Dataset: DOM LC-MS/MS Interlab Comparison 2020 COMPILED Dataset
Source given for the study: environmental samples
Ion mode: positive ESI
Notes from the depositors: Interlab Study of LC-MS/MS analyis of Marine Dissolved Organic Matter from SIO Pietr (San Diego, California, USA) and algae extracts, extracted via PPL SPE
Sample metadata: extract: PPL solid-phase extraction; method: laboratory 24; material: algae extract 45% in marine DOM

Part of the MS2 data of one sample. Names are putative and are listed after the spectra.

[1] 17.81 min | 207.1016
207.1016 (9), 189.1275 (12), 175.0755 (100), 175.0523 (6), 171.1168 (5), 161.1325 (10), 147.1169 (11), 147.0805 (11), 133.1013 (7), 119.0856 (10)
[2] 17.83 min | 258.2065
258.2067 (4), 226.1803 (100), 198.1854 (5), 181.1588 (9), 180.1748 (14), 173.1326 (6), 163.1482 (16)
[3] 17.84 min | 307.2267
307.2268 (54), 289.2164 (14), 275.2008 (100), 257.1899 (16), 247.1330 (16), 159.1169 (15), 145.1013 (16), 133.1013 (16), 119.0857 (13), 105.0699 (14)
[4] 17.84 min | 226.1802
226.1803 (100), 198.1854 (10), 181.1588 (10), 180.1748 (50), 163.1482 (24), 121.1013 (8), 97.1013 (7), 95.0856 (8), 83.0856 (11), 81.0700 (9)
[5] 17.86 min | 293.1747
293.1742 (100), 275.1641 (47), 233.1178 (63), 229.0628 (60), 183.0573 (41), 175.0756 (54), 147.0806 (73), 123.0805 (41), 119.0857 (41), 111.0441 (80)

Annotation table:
1 (207.1016): The ion is C12H15O3+. Confidence 0.99.
Fragment ions: 207.1016: C12H15O3+ (precursor); 175.0755: C11H11O2+ (loss of CH4O); 147.0805: C10H11O+ (loss of C2H4O2); 133.1013: C10H13+ (loss of C2H2O3); 119.0856: C9H11+ (loss of C3H4O3)
2 (258.2065): The ion is C14H28NO3+. Class: Fatty Acyls. Confidence 1.00.
Fragment ions: 258.2067: C14H28NO3+ (precursor); 226.1803: C13H24NO2+ (loss of CH4O); 198.1854: C12H24NO+ (loss of C2H4O2); 181.1588: C12H21O+ (loss of C2H7NO2); 180.1748: C12H22N+ (loss of C2H6O3); 173.1326: C13H17+ (loss of CH11NO3); 163.1482: C12H19+ (loss of C2H9NO3)
3 (307.2267): The ion is C19H31O3+.
Fragment ions: 307.2268: C19H31O3+ (precursor); 289.2164: C19H29O2+ (loss of H2O); 275.2008: C18H27O2+ (loss of CH4O); 257.1899: C18H25O+ (loss of CH6O2); 159.1169: C12H15+; 145.1013: C11H13+; 133.1013: C10H13+; 119.0857: C9H11+; 105.0699: C8H9+
4 (226.1802): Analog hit: Brassylic acid | O=C(O)CCCCCCCCCCCC(=O)O | [M+H-H2O]+ | delta -0.9840 | +HN -O. Ion formula C13H24NO2+. The formula is firmer than the structure. Possibly an in-source product of 2.
Fragment ions: 226.1803: C13H24NO2+ (precursor); 181.1588: C12H21O+ (loss of CH3NO); 180.1748: C12H22N+ (loss of CH2O2); 163.1482: C12H19+ (loss of CH5NO2); 121.1013: C9H13+; 97.1013: C7H13+; 95.0856: C7H11+; 83.0856: C6H11+; 81.0700: C6H9+
5 (293.1747): The ion is C17H25O4+.
Fragment ions: 293.1742: C17H25O4+ (precursor); 275.1641: C17H23O3+ (loss of H2O); 233.1178: C14H17O3+ (loss of C3H8O); 175.0756: C11H11O2+; 147.0806: C10H11O+; 123.0805: C8H11O+; 119.0857: C9H11+; 111.0441: C6H7O2+
